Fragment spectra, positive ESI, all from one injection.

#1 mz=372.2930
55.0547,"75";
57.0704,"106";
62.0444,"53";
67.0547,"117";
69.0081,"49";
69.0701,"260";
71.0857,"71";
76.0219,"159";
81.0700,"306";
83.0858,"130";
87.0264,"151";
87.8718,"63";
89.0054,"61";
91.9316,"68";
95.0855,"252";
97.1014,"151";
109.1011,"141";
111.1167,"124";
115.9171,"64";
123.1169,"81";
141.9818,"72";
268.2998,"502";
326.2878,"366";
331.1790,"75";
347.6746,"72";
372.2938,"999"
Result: C21H42NO2S+; most likely C21H41NO2S as [M+H]+. No structure assigned. Estimated probability 0.87. Elutes at 477 s.
Ranked candidates for C21H41NO2S [M+H]+: CCCCCCCCCCCCCCCCCC1NC(C(=O)O)CS1 (in silico): 20%; other: 80%
Annotated peaks: 55.0547 = C4H7+; 57.0704 = C4H9+; 67.0547 = C5H7+; 69.0701 = C5H9+; 71.0857 = C5H11+; 76.0219 = C2H6NS+; 81.0700 = C6H9+; 83.0858 = C6H11+; 87.0264 = C4H7S+; 89.0054 = C3H5OS+; 95.0855 = C7H11+; 97.1014 = C7H13+; 109.1011 = C8H13+; 111.1167 = C8H15+; 123.1169 = C9H15+; 268.2998 = C18H38N+; 326.2878 = C20H40NS+ (CH2O2 lost); 372.2938 = precursor

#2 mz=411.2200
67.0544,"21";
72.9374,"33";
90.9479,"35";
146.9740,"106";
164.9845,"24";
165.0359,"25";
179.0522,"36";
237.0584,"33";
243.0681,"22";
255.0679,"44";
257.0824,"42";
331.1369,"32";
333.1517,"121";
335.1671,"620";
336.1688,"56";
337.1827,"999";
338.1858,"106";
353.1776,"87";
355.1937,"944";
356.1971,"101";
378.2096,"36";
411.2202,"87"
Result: Unassigned. Elutes at 470 s.

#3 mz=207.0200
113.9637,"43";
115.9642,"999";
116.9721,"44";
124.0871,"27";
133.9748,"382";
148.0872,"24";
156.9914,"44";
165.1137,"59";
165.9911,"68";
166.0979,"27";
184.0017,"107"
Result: Not annotated. Elutes at 486 s.

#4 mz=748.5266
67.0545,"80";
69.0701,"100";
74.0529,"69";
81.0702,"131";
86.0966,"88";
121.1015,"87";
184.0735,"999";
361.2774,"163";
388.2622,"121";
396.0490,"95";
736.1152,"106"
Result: The ion is C43H75NO7P+. Estimated probability 0.92. Elutes at 527 s.
Annotated peaks: 67.0545 = C5H7+; 69.0701 = C5H9+; 81.0702 = C6H9+; 86.0966 = C5H12N+; 121.1015 = C9H13+; 184.0735 = C5H15NO4P+; 361.2774 = C26H35N+•; 388.2622 = C20H39NO4P+

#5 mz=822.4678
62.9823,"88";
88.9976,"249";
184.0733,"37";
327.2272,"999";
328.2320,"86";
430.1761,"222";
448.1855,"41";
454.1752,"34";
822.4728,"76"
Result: Unknown. Elutes at 475 s.

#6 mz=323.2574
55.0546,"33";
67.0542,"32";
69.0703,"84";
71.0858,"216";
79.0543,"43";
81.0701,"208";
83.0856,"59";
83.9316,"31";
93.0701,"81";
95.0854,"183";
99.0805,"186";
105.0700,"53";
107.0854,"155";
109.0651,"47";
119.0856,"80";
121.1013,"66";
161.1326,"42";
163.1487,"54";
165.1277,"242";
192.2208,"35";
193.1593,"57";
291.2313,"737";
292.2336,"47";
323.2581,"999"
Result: The ion is C20H35O3+. Estimated probability 1.00. Elutes at 524 s.
Annotated peaks: 55.0546 = C4H7+; 67.0542 = C5H7+; 69.0703 = C5H9+; 71.0858 = C5H11+; 79.0543 = C6H7+; 81.0701 = C6H9+; 83.0856 = C6H11+; 93.0701 = C7H9+; 95.0854 = C7H11+; 99.0805 = C6H11O+; 105.0700 = C8H9+; 107.0854 = C8H11+; 109.0651 = C7H9O+; 119.0856 = C9H11+; 121.1013 = C9H13+; 161.1326 = C12H17+; 163.1487 = C12H19+; 165.1277 = C11H17O+; 193.1593 = C13H21O+; 291.2313 = C19H31O2+ (CH4O lost); 323.2581 = precursor

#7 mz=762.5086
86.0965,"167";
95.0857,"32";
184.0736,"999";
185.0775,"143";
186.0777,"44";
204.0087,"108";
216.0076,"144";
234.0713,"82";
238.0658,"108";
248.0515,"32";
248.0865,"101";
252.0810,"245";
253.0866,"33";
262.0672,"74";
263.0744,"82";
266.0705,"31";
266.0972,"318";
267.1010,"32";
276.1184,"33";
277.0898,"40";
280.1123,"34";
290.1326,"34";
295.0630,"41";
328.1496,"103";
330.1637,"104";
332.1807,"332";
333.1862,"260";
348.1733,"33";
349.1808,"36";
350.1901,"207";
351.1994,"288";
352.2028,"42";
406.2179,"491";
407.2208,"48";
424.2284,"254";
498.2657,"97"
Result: Formula only (level 4): ion C43H73NO8P+; adduct uncertain. Elutes at 471 s.
Annotated peaks: 86.0965 = C5H12N+; 184.0736 = C5H15NO4P+; 252.0810 = C19H10N+; 266.0972 = C20H12N+; 333.1862 = C23H25O2+; 350.1901 = C26H24N+; 351.1994 = C26H25N+•; 406.2179 = C29H28NO+

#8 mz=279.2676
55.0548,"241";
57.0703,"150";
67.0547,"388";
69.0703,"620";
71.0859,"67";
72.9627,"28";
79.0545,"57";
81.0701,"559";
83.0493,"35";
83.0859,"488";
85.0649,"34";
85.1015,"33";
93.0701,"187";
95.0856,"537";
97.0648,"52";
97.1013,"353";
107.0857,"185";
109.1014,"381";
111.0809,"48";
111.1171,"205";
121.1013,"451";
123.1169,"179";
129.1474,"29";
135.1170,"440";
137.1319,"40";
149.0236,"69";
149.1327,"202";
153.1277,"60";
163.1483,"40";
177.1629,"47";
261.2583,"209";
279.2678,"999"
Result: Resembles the [M+H-H2O]+ spectrum of FA 18:1 (m/z 265.2526); the precursor differs by +CH2. Ion formula C19H35O+. Most simply one more CH2 (methylated form or homolog), position undetermined. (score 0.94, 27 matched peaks). Elutes at 490 s.
Annotated peaks: 55.0548 = C4H7+; 57.0703 = C4H9+; 67.0547 = C5H7+; 69.0703 = C5H9+; 71.0859 = C5H11+; 79.0545 = C6H7+; 81.0701 = C6H9+; 83.0493 = C5H7O+; 83.0859 = C6H11+; 85.0649 = C5H9O+; 85.1015 = C6H13+; 93.0701 = C7H9+; 95.0856 = C7H11+; 97.0648 = C6H9O+; 97.1013 = C7H13+; 107.0857 = C8H11+; 109.1014 = C8H13+; 111.0809 = C7H11O+; 111.1171 = C8H15+; 121.1013 = C9H13+; 123.1169 = C9H15+; 135.1170 = C10H15+; 137.1319 = C10H17+; 149.1327 = C11H17+; 153.1277 = C10H17O+; 163.1483 = C12H19+; 261.2583 = C19H33+ (H2O lost); 279.2678 = precursor

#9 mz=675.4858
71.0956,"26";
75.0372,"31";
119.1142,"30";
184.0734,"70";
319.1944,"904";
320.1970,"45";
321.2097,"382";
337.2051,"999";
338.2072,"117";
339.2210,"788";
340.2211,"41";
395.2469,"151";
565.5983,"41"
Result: Unassigned. Elutes at 476 s.

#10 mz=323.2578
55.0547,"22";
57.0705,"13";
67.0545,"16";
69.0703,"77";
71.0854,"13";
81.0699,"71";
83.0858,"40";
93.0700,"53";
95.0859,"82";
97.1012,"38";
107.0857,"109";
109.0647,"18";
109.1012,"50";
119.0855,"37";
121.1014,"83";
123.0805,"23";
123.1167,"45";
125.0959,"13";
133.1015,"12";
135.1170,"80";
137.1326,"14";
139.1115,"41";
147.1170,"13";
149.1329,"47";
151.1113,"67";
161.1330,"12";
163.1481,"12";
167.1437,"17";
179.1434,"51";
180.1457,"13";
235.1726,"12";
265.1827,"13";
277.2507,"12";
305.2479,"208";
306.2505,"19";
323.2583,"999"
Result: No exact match. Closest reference: FA 18:1 ([M+H-H2O]+ 265.2526), shifted by +58.0055 (+C2H2O2). That gives C20H35O3+. The scaffold is a hypothesis. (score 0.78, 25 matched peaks). Elutes at 479 s.
Annotated peaks: 55.0547 = C4H7+; 57.0705 = C4H9+; 67.0545 = C5H7+; 69.0703 = C5H9+; 71.0854 = C5H11+; 81.0699 = C6H9+; 83.0858 = C6H11+; 93.0700 = C7H9+; 95.0859 = C7H11+; 97.1012 = C7H13+; 107.0857 = C8H11+; 109.1012 = C8H13+; 121.1014 = C9H13+; 123.1167 = C9H15+; 125.0959 = C8H13O+; 135.1170 = C10H15+; 137.1326 = C10H17+; 139.1115 = C9H15O+; 149.1329 = C11H17+; 163.1481 = C12H19+; 305.2479 = C20H33O2+ (H2O lost); 323.2583 = precursor

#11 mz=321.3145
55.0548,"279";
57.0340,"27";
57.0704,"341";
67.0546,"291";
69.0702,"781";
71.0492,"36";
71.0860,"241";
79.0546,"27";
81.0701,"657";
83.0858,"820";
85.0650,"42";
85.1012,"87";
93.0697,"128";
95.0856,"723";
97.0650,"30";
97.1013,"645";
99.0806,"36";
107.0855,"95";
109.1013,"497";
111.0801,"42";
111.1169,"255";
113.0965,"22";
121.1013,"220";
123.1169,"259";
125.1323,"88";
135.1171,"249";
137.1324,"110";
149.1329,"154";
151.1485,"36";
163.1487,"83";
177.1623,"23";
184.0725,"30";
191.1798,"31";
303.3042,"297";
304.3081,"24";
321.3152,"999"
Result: The ion is C22H41O+. Likely class: Fatty Acyls. Estimated probability 1.00. Elutes at 543 s.
Annotated peaks: 55.0548 = C4H7+; 57.0704 = C4H9+; 67.0546 = C5H7+; 69.0702 = C5H9+; 71.0492 = C4H7O+; 71.0860 = C5H11+; 81.0701 = C6H9+; 83.0858 = C6H11+; 85.0650 = C5H9O+; 85.1012 = C6H13+; 93.0697 = C7H9+; 95.0856 = C7H11+; 97.1013 = C7H13+; 99.0806 = C6H11O+; 107.0855 = C8H11+; 109.1013 = C8H13+; 111.0801 = C7H11O+; 111.1169 = C8H15+; 121.1013 = C9H13+; 123.1169 = C9H15+; 125.1323 = C9H17+; 135.1171 = C10H15+; 137.1324 = C10H17+; 149.1329 = C11H17+; 151.1485 = C11H19+; 163.1487 = C12H19+; 303.3042 = C22H39+ (H2O lost); 321.3152 = precursor

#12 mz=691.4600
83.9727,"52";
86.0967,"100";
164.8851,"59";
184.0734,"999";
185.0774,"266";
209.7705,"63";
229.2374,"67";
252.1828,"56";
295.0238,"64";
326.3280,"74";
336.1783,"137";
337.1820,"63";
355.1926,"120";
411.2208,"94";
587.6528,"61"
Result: No annotation. Elutes at 477 s.

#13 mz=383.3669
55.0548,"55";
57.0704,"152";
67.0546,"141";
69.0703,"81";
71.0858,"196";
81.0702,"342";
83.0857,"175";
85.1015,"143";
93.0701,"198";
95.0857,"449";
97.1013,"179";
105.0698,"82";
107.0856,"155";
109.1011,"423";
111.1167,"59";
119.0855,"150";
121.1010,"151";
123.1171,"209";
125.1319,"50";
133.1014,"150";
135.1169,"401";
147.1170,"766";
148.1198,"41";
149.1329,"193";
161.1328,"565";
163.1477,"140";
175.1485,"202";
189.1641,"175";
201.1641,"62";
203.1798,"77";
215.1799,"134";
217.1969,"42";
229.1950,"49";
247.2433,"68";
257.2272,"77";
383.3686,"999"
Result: The ion is C28H47+. Likely class: Steroids and steroid derivatives. Estimated probability 1.00. Elutes at 522 s.
Annotated peaks: 55.0548 = C4H7+; 57.0704 = C4H9+; 67.0546 = C5H7+; 69.0703 = C5H9+; 71.0858 = C5H11+; 81.0702 = C6H9+; 83.0857 = C6H11+; 85.1015 = C6H13+; 93.0701 = C7H9+; 95.0857 = C7H11+; 97.1013 = C7H13+; 105.0698 = C8H9+; 107.0856 = C8H11+; 109.1011 = C8H13+; 111.1167 = C8H15+; 119.0855 = C9H11+; 121.1010 = C9H13+; 123.1171 = C9H15+; 125.1319 = C9H17+; 133.1014 = C10H13+; 135.1169 = C10H15+; 147.1170 = C11H15+; 149.1329 = C11H17+; 161.1328 = C12H17+; 163.1477 = C12H19+; 175.1485 = C13H19+; 189.1641 = C14H21+; 201.1641 = C15H21+; 203.1798 = C15H23+; 215.1799 = C16H23+; 229.1950 = C17H25+; 247.2433 = C18H31+; 257.2272 = C19H29+; 383.3686 = precursor

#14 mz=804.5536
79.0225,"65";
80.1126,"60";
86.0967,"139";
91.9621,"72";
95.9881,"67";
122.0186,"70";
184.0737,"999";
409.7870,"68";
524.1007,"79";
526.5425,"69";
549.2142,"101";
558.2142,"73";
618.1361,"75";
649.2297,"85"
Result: PC 38:7, C46H78NO8P, [M+H]+; phosphatidylcholine by its class-specific fragments. Elutes at 490 s.
Annotated peaks: 86.0967 = C5H12N+; 184.0737 = C5H15NO4P+

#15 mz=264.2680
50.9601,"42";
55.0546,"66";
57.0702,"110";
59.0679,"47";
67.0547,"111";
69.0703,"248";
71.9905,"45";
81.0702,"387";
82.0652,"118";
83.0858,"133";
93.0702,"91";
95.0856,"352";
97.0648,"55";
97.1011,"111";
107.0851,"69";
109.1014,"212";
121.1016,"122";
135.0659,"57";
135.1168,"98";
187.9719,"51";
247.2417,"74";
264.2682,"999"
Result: The ion is C18H34N+. Estimated probability 1.00. Elutes at 528 s.
Annotated peaks: 55.0546 = C4H7+; 57.0702 = C4H9+; 67.0547 = C5H7+; 69.0703 = C5H9+; 81.0702 = C6H9+; 82.0652 = C5H8N+; 83.0858 = C6H11+; 93.0702 = C7H9+; 95.0856 = C7H11+; 97.1011 = C7H13+; 107.0851 = C8H11+; 109.1014 = C8H13+; 121.1016 = C9H13+; 135.1168 = C10H15+; 247.2417 = C18H31+ (NH3 lost); 264.2682 = precursor

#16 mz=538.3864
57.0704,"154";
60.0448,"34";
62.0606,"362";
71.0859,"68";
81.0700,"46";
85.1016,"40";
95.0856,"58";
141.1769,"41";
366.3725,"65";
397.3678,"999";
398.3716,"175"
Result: Level 3: LPE 22:0 | C27H56NO7P | [M+H]+. Elutes at 491 s.
Annotated peaks: 57.0704 = C4H9+; 62.0606 = C2H8NO+; 71.0859 = C5H11+; 81.0700 = C6H9+; 95.0856 = C7H11+; 366.3725 = C24H48NO+; 397.3678 = C25H49O3+

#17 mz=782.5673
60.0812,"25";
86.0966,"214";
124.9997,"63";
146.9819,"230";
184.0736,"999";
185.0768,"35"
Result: The ion is C42H82NNaO8P+. Estimated probability 0.95. Elutes at 494 s.
Annotated peaks: 86.0966 = C5H12N+; 146.9819 = C2H5NaO4P+

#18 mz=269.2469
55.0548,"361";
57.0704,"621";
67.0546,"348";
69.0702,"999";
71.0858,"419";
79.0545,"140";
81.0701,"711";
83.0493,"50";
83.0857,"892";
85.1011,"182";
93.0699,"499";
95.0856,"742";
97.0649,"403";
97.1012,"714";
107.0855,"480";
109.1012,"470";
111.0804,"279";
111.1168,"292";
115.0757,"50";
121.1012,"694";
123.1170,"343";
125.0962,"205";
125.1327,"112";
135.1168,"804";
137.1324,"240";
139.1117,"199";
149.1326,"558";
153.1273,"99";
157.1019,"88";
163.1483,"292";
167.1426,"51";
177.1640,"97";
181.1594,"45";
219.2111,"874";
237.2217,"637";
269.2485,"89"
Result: The ion is C17H33O2+. Likely class: Fatty Acyls. Estimated probability 1.00. Elutes at 525 s.
Ranked candidates for C17H34O3 [M+H-H2O]+: methyl 7-hydroxyhexadecanoate, CCCCCCCCCC(O)CCCCCC(=O)OC: 7%; methyl 10-hydroxyhexadecanoate, CCCCCCC(O)CCCCCCCCC(=O)OC: 7%; methyl 8-hydroxyhexadecanoate, CCCCCCCCC(O)CCCCCCC(=O)OC: 6%; methyl 6-hydroxyhexadecanoate, CCCCCCCCCCC(O)CCCCC(=O)OC: 5%; methyl 9-hydroxyhexadecanoate, CCCCCCCC(O)CCCCCCCC(=O)OC: 3%; other: 72%
Annotated peaks: 55.0548 = C4H7+; 57.0704 = C4H9+; 67.0546 = C5H7+; 69.0702 = C5H9+; 71.0858 = C5H11+; 79.0545 = C6H7+; 81.0701 = C6H9+; 83.0493 = C5H7O+; 83.0857 = C6H11+; 85.1011 = C6H13+; 93.0699 = C7H9+; 95.0856 = C7H11+; 97.0649 = C6H9O+; 97.1012 = C7H13+; 107.0855 = C8H11+; 109.1012 = C8H13+; 111.0804 = C7H11O+; 111.1168 = C8H15+; 115.0757 = C6H11O2+; 121.1012 = C9H13+; 123.1170 = C9H15+; 125.0962 = C8H13O+; 125.1327 = C9H17+; 135.1168 = C10H15+; 137.1324 = C10H17+; 139.1117 = C9H15O+; 153.1273 = C10H17O+; 167.1426 = C11H19O+; 181.1594 = C12H21O+ (C5H12O lost); 219.2111 = C16H27+ (CH6O2 lost); 237.2217 = C16H29O+ (CH4O lost); 269.2485 = precursor

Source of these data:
Organism or sample type: Mus musculus
Mass spectrometer: Q Exactive
Preparation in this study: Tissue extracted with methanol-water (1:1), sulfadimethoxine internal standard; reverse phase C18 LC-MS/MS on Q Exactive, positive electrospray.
Run details: material: ileum; extract: methanol-water (1:1); method: reverse phase C18, positive ESI, Q Exactive
Dataset: ABX 3D Mouse Plates 1-16
